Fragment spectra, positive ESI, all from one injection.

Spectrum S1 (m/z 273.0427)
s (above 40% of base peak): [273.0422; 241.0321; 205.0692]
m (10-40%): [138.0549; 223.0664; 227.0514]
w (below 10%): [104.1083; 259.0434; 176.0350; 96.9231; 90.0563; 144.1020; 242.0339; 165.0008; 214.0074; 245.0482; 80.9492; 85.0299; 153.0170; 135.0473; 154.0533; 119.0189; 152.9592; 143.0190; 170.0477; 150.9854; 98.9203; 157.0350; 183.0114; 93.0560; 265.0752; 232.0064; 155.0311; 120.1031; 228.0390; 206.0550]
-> Not annotated. tR 18 s.

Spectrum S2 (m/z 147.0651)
s (above 40% of base peak): [69.0338 [C4H5O+]; 147.0652 [C6H11O4+ (precursor)]; 124.0149; 85.0285 [C4H5O2+]]
m (10-40%): [103.0390 [C4H7O3+]; 83.0492 [C5H7O+]; 71.0495 [C4H7O+]; 123.9645; 111.0440 [C6H7O2+]; 88.9525; 87.0440 [C4H7O2+]; 99.0440 [C5H7O2+]; 122.0193]
w (below 10%): [57.0340 [C3H5O+]; 84.9598; 55.0183 [C3H3O+]; 55.0548 [C4H7+]; 61.0288 [C2H5O2+]; 73.0285 [C3H5O2+]; 81.0336 [C5H5O+]; 128.9507; 129.0546 [C6H9O3+]; 142.0258; 120.9649; 97.0079; 105.9547; 118.9674; 124.9737; 123.0227; 53.0393]
-> The ion is C6H11O4+. Confidence 1.00. tR 3 s.
Candidates, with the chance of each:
  21% Isosorbide, OC1COC2C(O)COC12 as [M+H]+
  8% 1,5-anhydro-glucitol, OCC1OCC(O)C(O)C1O as [M+H-H2O]+
  7% Arabino-2-deoxyhexose, OCC1OC(O)CC(O)C1O as [M+H-H2O]+
  5% 2-[(1R)-1,2-dihydroxyethyl]oxolane-3,4-diol, OCC(O)C1OCC(O)C1O as [M+H-H2O]+
  3% 5-[(1R)-1,2-dihydroxyethyl]oxolane-2,4-diol, OCC(O)C1OC(O)CC1O as [M+H-H2O]+
  56% other

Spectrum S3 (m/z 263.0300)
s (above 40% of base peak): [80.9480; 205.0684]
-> No confident match or formula. tR 16 s.

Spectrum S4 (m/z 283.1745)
s (above 40% of base peak): [89.0598 [C4H9O2+ (*CCOCCO)]; 133.0860 [C6H13O3+ (*CCOCCOCCO)]]
m (10-40%): [239.1483 [C10H23O6+]; 177.1124 [C8H17O4+ (*CCOCCOCCOCCO)]]
w (below 10%): [73.0288; 87.0443 [C4H7O2+]; 232.9290; 152.9414; 95.8662]
-> Hexaethylene glycol, C12H26O7, [M+H]+, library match (level 2). SMILES C(COCCOCCOCCOCCO)OCCO. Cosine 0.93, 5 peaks. tR 9 s.

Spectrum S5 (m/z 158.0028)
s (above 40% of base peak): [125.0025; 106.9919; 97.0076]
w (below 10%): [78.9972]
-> Not annotated. tR 13 s.

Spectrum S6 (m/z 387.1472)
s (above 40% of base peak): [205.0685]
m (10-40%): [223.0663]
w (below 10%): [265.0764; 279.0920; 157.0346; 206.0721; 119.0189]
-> Unknown. tR 19 s.

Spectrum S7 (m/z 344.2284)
s (above 40% of base peak): [89.0597 [C4H9O2+ (*CCOCCO)]; 133.0861 [C6H13O3+ (*CCOCCOCCO)]]
m (10-40%): [327.2013 [C14H31O8+]; 232.9288]
w (below 10%): [177.1129 [C8H17O4+ (*CCOCCOCCOCCO)]; 225.1133; 152.0803; 232.7887; 87.0439 [C4H7O2+]; 150.0700; 239.1498 [C10H23O6+ (*OCCOCCOCCOCCOCCO)]; 250.9377; 241.1984; 65.9808; 179.8874]
-> Best structure, with high confidence: heptaethylene glycol, OCCOCCOCCOCCOCCOCCOCCO (C14H30O8, [M+NH4]+). Confidence 0.93. tR 8 s.
Candidates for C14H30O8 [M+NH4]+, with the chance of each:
  93% heptaethylene glycol, OCCOCCOCCOCCOCCOCCOCCO
  7% other

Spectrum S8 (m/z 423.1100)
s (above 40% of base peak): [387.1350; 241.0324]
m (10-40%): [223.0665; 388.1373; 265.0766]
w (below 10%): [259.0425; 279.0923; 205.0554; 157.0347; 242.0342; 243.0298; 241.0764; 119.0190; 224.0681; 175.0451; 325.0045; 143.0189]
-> No confident match or formula. tR 20 s.

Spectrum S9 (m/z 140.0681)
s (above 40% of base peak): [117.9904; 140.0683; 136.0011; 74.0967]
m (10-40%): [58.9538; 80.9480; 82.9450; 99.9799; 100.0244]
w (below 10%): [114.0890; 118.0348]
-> Not annotated. tR 15 s.

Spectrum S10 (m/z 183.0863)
s (above 40% of base peak): [69.0338 [C4H5O+]]
m (10-40%): [83.0492 [C5H7O+]; 85.0285 [C4H5O2+]; 99.0440 [C5H7O2+]; 111.0440 [C6H7O2+]; 57.0339 [C3H5O+]; 61.0288 [C2H5O2+]; 129.0545 [C6H9O3+]; 87.0441 [C4H7O2+]]
w (below 10%): [147.0652 [C6H11O4+]; 128.0192; 103.0389 [C4H7O3+]; 55.0547 [C4H7+]; 71.0494 [C4H7O+]; 73.0286 [C3H5O2+]; 81.0336 [C5H5O+]; 55.0183 [C3H3O+]; 70.0371]
-> Level 3: C6H14O6 | [M+H]+ | Mannitol or isomer | OCC(O)C(O)C(O)C(O)CO Regioisomers cannot be ruled out by MS2. tR 20 s.

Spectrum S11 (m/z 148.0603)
s (above 40% of base peak): [84.0444 [C4H6NO+]]
m (10-40%): [102.0549 [C4H8NO2+]; 130.0499 [C5H8NO3+]]
w (below 10%): [148.0603 [C5H10NO4+ (precursor)]; 85.0477; 88.0393; 85.0284 [C4H5O2+]; 56.0499 [C3H6N+]]
-> glutamic acid, C5H9NO4, [M+H]+, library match (level 2). SMILES C(N)(CCC(=O)O)C(=O)O. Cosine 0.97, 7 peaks. tR 18 s.

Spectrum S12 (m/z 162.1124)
s (above 40% of base peak): [162.1124 [C7H16NO3+ (precursor)]]
m (10-40%): [60.0812 [C3H10N+]; 103.0389 [C4H7O3+]]
w (below 10%): [118.0862 [C5H12NO2+]; 102.0913 [C5H12NO+]; 85.0284 [C4H5O2+]; 58.0655 [C3H8N+]; 73.0286 [C3H5O2+]; 59.0733; 100.0757 [C5H10NO+]; 132.1017; 119.9877; 70.0654]
-> The ion is C7H16NO3+. Confidence 1.00. tR 16 s.

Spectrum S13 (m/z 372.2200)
s (above 40% of base peak): [89.0598 [C4H9O2+]; 133.0858 [C6H13O3+]; 73.0285 [C3H5O2+]]
m (10-40%): [327.2018 [C14H31O8+]; 177.1118 [C8H17O4+]]
w (below 10%): [158.8770; 95.0203; 79.9683]
-> C15H34NO9+; most likely C15H30O9 as [M+NH4]+. No structure assigned. Confidence 0.99. tR 10 s.
Candidates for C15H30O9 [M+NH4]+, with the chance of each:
  22% O=COCCOCCOCCOCCOCCOCCOCCO (in silico)
  5% O=C(O)CCOCCOCCOCCOCCOCCOCCO
  73% other

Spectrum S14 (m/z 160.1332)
s (above 40% of base peak): [160.1333 [C8H18NO2+ (precursor)]]
m (10-40%): [60.0812 [C3H10N+]; 101.0597 [C5H9O2+]]
w (below 10%): [58.0656 [C3H8N+]; 119.9876; 128.0193; 137.9983; 133.0346; 113.9637; 59.0734; 149.0082; 114.1277 [C7H16N+]; 59.0496 [C3H7O+]; 100.0757 [C5H10NO+]; 131.9741; 100.0243; 140.0027; 118.9914; 119.0188; 151.0451; 137.0023; 86.0601 [C4H8NO+]; 117.9904; 146.0299; 128.0339; 136.0006; 104.0705 [C4H10NO2+]; 55.0547 [C4H7+]; 143.0188; 105.0033; 114.0549; 118.0862 [C5H12NO2+]; 69.0338 [C4H5O+]; 85.0284 [C4H5O2+]; 115.0390; 84.0444 [C4H6NO+]]
-> The ion is C8H18NO2+. Confidence 0.99. tR 23 s.

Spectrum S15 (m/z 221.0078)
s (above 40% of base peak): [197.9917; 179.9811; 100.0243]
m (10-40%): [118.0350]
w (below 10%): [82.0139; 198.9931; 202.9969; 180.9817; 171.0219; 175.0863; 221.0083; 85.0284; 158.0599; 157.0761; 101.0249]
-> Unknown. tR 26 s.

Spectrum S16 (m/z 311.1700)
s (above 40% of base peak): [89.0598 [C4H9O2+]; 73.0287 [C3H5O2+]; 133.0861 [C6H13O3+]]
w (below 10%): [288.9274; 177.1111; 156.0773; 232.0078; 216.1078]
-> C13H27O8+; most likely C13H26O8 as [M+H]+. No structure assigned. Confidence 0.98. tR 7 s.
Candidates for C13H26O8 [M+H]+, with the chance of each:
  58% O=COCCOCCOCCOCCOCCOCCO
  3% O=C(O)CCOCCOCCOCCOCCOCCO
  39% other

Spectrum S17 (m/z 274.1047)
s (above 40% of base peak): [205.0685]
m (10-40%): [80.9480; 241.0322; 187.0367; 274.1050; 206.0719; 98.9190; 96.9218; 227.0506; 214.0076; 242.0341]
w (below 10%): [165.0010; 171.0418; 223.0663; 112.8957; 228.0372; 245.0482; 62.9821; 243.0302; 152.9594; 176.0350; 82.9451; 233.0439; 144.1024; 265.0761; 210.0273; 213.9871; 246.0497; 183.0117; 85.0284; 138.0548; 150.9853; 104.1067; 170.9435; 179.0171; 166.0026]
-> No confident match or formula. tR 18 s.

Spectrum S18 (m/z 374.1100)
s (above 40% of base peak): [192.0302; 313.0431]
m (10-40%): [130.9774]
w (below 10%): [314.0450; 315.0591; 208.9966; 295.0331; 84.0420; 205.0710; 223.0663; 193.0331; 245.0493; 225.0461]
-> Unassigned. tR 19 s.

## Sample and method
Source given for the study: environmental samples
Mass spectrometer: Q Exactive
Study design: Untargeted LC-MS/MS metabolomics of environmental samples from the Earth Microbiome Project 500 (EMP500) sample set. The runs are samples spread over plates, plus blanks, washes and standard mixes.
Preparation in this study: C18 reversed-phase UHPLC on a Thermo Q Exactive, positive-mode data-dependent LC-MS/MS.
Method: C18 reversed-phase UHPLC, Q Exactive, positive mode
Title: EMP 500 Metabolomics
Keywords: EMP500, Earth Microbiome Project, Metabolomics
